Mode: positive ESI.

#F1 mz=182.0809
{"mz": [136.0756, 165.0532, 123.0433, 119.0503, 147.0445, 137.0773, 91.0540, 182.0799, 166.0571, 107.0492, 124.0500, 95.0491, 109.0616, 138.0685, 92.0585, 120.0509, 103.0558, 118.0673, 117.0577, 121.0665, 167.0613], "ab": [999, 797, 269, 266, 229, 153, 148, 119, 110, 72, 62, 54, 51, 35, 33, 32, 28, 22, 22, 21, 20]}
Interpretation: Composition C9H12NO3+; not identified further. Retention time: 63 s.
Peaks:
- 91.0540 C7H7+
- 95.0491 C6H7O+
- 107.0492 C7H7O+
- 119.0503 C8H7O+
- 123.0433 C7H7O2+
- 136.0756 C8H10NO+
- 147.0445 C9H7O2+
- 165.0532 C9H9O3+
- 182.0799 C9H12NO3+ (precursor)

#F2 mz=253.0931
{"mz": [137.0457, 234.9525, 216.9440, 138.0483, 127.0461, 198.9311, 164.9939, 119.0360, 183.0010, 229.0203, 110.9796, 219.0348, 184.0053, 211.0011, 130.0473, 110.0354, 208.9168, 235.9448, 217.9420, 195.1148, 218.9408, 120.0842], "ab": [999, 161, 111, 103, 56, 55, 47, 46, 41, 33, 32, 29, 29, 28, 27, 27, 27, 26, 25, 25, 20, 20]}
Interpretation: Likely formula C10H12N4O4 ([M+H]+, ion C10H13N4O4+). Retention time: 72 s.
Structure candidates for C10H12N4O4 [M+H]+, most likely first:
- Deoxyinosine, O=c1[nH]cnc2c1ncn2C1CC(O)C(CO)O1 (0.30)
- something else (0.70)
Peaks:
- 119.0360 C5H3N4+
- 137.0457 C5H5N4O+

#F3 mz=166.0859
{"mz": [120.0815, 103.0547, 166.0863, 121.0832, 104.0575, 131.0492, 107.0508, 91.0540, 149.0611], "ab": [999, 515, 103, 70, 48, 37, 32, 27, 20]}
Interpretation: Neutral formula C9H11NO2 ([M+H]+); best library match Phenylalanine, SMILES NC(Cc1ccccc1)C(=O)O. Retention time: 75 s.
Peaks:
- 91.0540 C7H7+
- 103.0547 C8H7+
- 107.0508 C7H7O+
- 120.0815 C8H10N+
- 166.0863 C9H12NO2+ (precursor)

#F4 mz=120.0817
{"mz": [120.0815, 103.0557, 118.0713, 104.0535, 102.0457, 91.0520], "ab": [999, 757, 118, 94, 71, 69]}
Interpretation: Composition C8H10N+; not identified further. May be an in-source fragment. Retention time: 77 s.
Peaks:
- 103.0557 C8H7+
- 120.0815 C8H10N+ (precursor)

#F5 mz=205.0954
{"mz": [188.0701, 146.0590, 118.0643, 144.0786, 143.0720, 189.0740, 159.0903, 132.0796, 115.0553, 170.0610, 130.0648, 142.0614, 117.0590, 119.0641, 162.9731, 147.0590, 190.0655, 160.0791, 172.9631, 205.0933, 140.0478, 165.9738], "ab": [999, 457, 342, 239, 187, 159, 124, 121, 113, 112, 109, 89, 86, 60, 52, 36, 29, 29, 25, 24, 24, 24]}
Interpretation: C11H12N2O2, seen as [M+H]+. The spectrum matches Tryptophan, NC(Cc1c[nH]c2ccccc12)C(=O)O (MSI level 2). Retention time: 132 s.
Peaks:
- 115.0553 C9H7+
- 118.0643 C8H8N+ (piece *c1c[nH]c2ccccc12)
- 130.0648 C9H8N+ indolylmethyl (quinolinium)
- 132.0796 C9H10N+ (piece *Cc1c[nH]c2ccccc12)
- 146.0590 C9H8NO+
- 159.0903 C10H11N2+ tryptophan immonium
- 170.0610 C11H8NO+
- 188.0701 C11H10NO2+

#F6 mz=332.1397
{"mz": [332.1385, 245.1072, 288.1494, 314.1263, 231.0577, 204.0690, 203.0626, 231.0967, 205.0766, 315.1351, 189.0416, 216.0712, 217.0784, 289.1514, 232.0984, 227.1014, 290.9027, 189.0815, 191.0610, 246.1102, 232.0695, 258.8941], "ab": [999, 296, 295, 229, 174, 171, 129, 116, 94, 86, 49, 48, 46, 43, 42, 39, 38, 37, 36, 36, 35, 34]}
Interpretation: Likely formula C17H18FN3O3 ([M+H]+, ion C17H19FN3O3+). Likely class: Quinolines and derivatives. Retention time: 272 s.
Peaks:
- 189.0815 C11H10FN2+
- 191.0610 C10H8FN2O+
- 231.0577 C12H8FN2O2+
- 232.0695 C11H10N3O3+
- 288.1494 C16H19FN3O+
- 314.1263 C17H17FN3O2+
- 332.1385 C17H19FN3O3+ (precursor)

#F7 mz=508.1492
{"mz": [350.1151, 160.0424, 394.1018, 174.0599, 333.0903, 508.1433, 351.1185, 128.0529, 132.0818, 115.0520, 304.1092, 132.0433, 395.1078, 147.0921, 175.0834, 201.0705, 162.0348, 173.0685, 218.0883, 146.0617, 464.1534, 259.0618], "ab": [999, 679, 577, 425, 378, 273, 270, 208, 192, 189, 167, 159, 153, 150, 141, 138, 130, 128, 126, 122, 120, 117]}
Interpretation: Likely formula C21H25N5O8S ([M+H]+, ion C21H26N5O8S+). Retention time: 300 s.
Structure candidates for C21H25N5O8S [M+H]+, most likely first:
- CC1(C)SC(C(NC(=O)C(NC(=O)N2CCNC(=O)C2=O)c2ccccc2)C(=O)O)NC1C(=O)O (in silico) (0.13)
- something else (0.87)
Peaks:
- 115.0520 C4H7N2O2+
- 128.0529 C6H10NS+
- 132.0433 C8H6NO+
- 132.0818 C9H10N+
- 147.0921 C9H11N2+
- 160.0424 C6H10NO2S+
- 174.0599 C7H12NO2S+
- 175.0834 C5H11N4O3+
- 218.0883 C6H12N5O4+
- 508.1433 C21H26N5O8S+ (precursor)

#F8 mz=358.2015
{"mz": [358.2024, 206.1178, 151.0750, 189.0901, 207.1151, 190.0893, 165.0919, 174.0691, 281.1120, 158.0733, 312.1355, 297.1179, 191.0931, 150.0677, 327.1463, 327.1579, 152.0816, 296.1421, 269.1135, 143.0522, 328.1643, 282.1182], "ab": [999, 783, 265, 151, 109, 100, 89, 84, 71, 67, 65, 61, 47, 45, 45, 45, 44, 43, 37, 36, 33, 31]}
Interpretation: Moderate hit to Laudanosine, COc1ccc(CC2c3cc(OC)c(OC)cc3CCN2C)cc1OC; C21H27NO4 as [M+H]+. The formula is firmer than the structure. Retention time: 308 s.
Peaks:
- 151.0750 C9H11O2+
- 165.0919 C10H13O2+
- 189.0901 C12H13O2+
- 206.1178 C12H16NO2+
- 207.1151 C16H15+
- 327.1579 C20H23O4+
- 358.2024 C21H28NO4+ (precursor)

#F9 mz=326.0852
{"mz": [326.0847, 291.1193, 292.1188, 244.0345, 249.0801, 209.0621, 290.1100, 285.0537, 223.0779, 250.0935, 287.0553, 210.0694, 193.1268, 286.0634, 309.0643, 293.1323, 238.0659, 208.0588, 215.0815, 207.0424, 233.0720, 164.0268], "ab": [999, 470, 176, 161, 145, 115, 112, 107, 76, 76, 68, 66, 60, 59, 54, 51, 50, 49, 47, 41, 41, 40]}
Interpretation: Best structure, with high confidence: Midazolam, Cc1ncc2n1-c1ccc(Cl)cc1C(c1ccccc1F)=NC2 (C18H13ClFN3, [M+H]+). Likely class: Benzodiazepines. Retention time: 353 s.
Structure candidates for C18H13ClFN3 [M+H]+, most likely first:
- Midazolam, Cc1ncc2n1-c1ccc(Cl)cc1C(c1ccccc1F)=NC2 (0.92)
- something else (0.08)
Peaks:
- 164.0268 C9H7ClN+
- 210.0694 C14H9FN+
- 244.0345 C14H8ClFN+
- 249.0801 C16H10FN2+
- 290.1100 C18H13FN3+
- 326.0847 C18H14ClFN3+ (precursor)

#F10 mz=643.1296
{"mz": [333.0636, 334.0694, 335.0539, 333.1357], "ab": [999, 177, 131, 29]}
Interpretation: Composition C24H28N8NaO8S2+; not identified further. Retention time: 368 s.

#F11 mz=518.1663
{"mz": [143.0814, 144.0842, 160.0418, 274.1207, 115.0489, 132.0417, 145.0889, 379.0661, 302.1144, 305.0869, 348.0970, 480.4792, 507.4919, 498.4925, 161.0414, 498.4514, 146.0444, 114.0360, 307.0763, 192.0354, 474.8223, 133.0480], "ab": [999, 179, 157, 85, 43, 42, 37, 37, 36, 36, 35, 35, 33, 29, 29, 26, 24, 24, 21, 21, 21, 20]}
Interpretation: Tentative: piperacillin (C23H27N5O7S, [M+H]+), CCN1CCN(C(=O)NC(C(=O)NC2C(=O)N3C2SC(C)(C)C3C(=O)O)c2ccccc2)C(=O)C1=O, or a close isomer. Retention time: 372 s.
Peaks:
- 114.0360 C5H8NS+
- 143.0814 C6H11N2O2+
- 160.0418 C6H10NO2S+
- 161.0414 C10H9S+

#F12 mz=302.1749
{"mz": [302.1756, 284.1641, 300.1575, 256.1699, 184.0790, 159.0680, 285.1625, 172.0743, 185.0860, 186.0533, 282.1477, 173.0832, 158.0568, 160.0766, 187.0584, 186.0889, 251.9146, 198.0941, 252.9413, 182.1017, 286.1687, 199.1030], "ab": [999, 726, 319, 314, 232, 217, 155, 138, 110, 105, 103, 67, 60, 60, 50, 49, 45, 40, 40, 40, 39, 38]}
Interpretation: Likely formula C18H23NO3 ([M+H]+, ion C18H24NO3+). Retention time: 380 s.
Peaks:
- 160.0766 C10H10NO+
- 172.0743 C11H10NO+
- 186.0533 C11H8NO2+
- 256.1699 C17H22NO+
- 284.1641 C18H22NO2+
- 302.1756 C18H24NO3+ (precursor)

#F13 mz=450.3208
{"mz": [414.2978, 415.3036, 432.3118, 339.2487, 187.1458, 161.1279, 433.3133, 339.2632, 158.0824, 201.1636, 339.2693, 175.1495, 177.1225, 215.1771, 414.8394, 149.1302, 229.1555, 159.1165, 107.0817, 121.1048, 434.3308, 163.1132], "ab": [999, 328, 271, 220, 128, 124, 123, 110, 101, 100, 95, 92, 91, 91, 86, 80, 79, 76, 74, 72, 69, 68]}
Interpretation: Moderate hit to Glycoursodeoxycholic acid, N(CC(=O)O)C(=O)CCC(C)C1CCC2C3C(O)CC4CC(O)CCC4(C)C3CCC12C; C26H43NO5 as [M+H]+. The formula is firmer than the structure. Retention time: 455 s.
Peaks:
- 158.0824 C7H12NO3+
- 163.1132 C11H15O+
- 175.1495 C13H19+
- 187.1458 C14H19+
- 201.1636 C15H21+
- 215.1771 C16H23+
- 339.2693 C24H35O+
- 414.2978 C26H40NO3+
- 432.3118 C26H42NO4+

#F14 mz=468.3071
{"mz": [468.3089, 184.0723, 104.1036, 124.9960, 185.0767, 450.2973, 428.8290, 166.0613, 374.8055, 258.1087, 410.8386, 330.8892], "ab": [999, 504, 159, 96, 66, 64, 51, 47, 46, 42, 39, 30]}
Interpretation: Composition C22H47NO7P+; not identified further. Retention time: 501 s.
Peaks:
- 166.0613 C5H13NO3P+
- 258.1087 C8H21NO6P+
- 450.2973 C22H45NO6P+
- 468.3089 C22H47NO7P+ (precursor)

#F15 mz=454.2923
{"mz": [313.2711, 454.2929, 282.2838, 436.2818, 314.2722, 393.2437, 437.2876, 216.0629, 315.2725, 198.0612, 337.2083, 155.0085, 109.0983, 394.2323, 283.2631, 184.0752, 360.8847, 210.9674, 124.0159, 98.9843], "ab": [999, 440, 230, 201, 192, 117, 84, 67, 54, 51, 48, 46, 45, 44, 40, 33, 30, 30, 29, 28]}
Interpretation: [M+H]+ of LPE 16:0, C21H44NO7P (rule-based lipid annotation). Retention time: 546 s.
Peaks:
- 155.0085 C3H8O5P+
- 313.2711 C19H37O3+
- 393.2437 C19H38O6P+
- 394.2323 C18H37NO6P+
- 436.2818 C21H43NO6P+
- 454.2929 C21H45NO7P+ (precursor)

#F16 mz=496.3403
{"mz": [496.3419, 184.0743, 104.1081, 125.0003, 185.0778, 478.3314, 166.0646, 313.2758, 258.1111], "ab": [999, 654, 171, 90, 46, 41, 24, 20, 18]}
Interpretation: Fragments are those of a lysophosphatidylcholine. Mass fits LPC 16:0, C24H50NO7P, as [M+H]+. Branching and the place of the chain on the backbone are not determined. Retention time: 554 s.
Peaks:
- 104.1081 C5H14NO+
- 125.0003 C2H6O4P+
- 478.3314 C24H49NO6P+
- 496.3419 C24H51NO7P+ (precursor)

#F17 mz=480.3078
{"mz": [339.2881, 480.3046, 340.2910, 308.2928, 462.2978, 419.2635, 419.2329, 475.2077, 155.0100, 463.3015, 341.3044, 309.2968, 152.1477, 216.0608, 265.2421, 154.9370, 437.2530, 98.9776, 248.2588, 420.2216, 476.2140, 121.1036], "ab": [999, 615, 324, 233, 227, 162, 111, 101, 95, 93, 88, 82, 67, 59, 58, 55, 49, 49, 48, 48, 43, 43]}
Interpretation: [M+H]+ of LPE 18:1, C23H46NO7P (rule-based lipid annotation). Retention time: 560 s.
Peaks:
- 154.9370 CO7P+
- 155.0100 C3H8O5P+
- 216.0608 C5H15NO6P+
- 308.2928 C20H38NO+
- 339.2881 C21H39O3+
- 341.3044 C21H41O3+
- 462.2978 C23H45NO6P+
- 480.3046 C23H47NO7P+ (precursor)

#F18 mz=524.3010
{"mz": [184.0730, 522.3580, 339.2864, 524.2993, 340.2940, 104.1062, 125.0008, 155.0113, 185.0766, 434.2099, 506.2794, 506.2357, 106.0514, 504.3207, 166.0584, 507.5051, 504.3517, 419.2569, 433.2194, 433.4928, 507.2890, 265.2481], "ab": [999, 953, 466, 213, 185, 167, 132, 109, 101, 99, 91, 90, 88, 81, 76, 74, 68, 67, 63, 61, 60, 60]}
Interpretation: Likely formula C24H46NO9P ([M+H]+, ion C24H47NO9P+). Retention time: 566 s.
Peaks:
- 104.1062 C5H14NO+
- 106.0514 C3H8NO3+
- 125.0008 C2H6O4P+
- 339.2864 C21H39O3+
- 419.2569 C21H40O6P+
- 524.2993 C24H47NO9P+ (precursor)

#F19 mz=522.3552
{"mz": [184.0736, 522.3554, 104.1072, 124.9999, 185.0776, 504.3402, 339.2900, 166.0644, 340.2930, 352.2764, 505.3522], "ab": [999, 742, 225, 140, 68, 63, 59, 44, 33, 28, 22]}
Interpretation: [M+H]+ of LPC 18:1, C26H52NO7P (rule-based lipid annotation). Retention time: 568 s.
Peaks:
- 104.1072 C5H14NO+
- 124.9999 C2H6O4P+
- 339.2900 C21H39O3+
- 504.3402 C26H51NO6P+
- 522.3554 C26H53NO7P+ (precursor)

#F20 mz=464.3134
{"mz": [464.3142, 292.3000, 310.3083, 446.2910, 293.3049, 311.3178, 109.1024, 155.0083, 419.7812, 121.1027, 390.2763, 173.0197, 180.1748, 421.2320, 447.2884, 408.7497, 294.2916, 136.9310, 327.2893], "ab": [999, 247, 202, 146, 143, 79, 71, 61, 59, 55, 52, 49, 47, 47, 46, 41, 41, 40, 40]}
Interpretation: Composition C23H47NO6P+; not identified further. Retention time: 574 s.
Peaks:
- 109.1024 C8H13+
- 121.1027 C9H13+
- 173.0197 C3H10O6P+
- 180.1748 C12H22N+
- 292.3000 C20H38N+
- 310.3083 C20H40NO+
- 327.2893 C20H39O3+
- 390.2763 C20H41NO4P+
- 447.2884 C23H44O6P+
- 464.3142 C23H47NO6P+ (precursor)

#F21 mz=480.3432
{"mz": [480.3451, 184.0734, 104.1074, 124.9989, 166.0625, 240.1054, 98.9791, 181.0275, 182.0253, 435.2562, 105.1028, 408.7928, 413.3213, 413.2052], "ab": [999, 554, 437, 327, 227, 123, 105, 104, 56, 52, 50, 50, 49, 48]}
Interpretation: Likely formula C24H50NO6P ([M+H]+, ion C24H51NO6P+). Retention time: 575 s.
Peaks:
- 104.1074 C5H14NO+
- 124.9989 C2H6O4P+
- 166.0625 C5H13NO3P+
- 480.3451 C24H51NO6P+ (precursor)

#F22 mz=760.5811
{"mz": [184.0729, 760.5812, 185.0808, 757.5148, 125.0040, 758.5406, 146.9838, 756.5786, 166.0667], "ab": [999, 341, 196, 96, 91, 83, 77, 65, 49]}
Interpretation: Likely formula C42H82NO8P ([M+H]+, ion C42H83NO8P+). Retention time: 579 s.
Peaks:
- 146.9838 C4H4O4P+
- 166.0667 C12H8N+
- 185.0808 C9H13O4+
- 760.5812 C42H83NO8P+ (precursor)

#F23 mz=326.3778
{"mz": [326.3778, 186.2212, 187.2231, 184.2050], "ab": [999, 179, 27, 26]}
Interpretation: [M]+ of C22H48N: Didecyl-dimethylammonium, CCCCCCCCCC[N+](C)(C)CCCCCCCCCC, or an isomer much like it. Likely class: Organonitrogen compounds. Retention time: 594 s.
Structure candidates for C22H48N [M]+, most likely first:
- Didecyl-dimethylammonium, CCCCCCCCCC[N+](C)(C)CCCCCCCCCC (0.96)
- something else (0.04)
Peaks:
- 184.2050 C12H26N+
- 186.2212 C12H28N+
- 326.3778 C22H48N+ (precursor)

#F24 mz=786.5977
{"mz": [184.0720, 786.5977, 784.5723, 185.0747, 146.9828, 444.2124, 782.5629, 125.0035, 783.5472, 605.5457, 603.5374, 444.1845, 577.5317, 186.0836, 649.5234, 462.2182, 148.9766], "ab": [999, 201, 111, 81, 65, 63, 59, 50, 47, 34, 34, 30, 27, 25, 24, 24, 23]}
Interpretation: Composition C44H85NO8P+; not identified further. Retention time: 596 s.
Peaks:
- 146.9828 C4H4O4P+
- 786.5977 C44H85NO8P+ (precursor)

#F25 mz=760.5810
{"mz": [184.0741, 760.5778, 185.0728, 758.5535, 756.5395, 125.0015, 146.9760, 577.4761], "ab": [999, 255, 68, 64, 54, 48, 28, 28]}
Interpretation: Fragments are those of a phosphatidylcholine. Mass fits PC 34:1, C42H82NO8P, as [M+H]+. Retention time: 612 s.
Peaks:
- 125.0015 C2H6O4P+
- 760.5778 C42H83NO8P+ (precursor)

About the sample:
Species named by the depositors: Mus musculus
Acquired on: maXis 4G
Sample metadata: material: lung tissue; clinical group: diseased lung
Data set: Subset of metabolome from diseased human lung for protocol example
Repository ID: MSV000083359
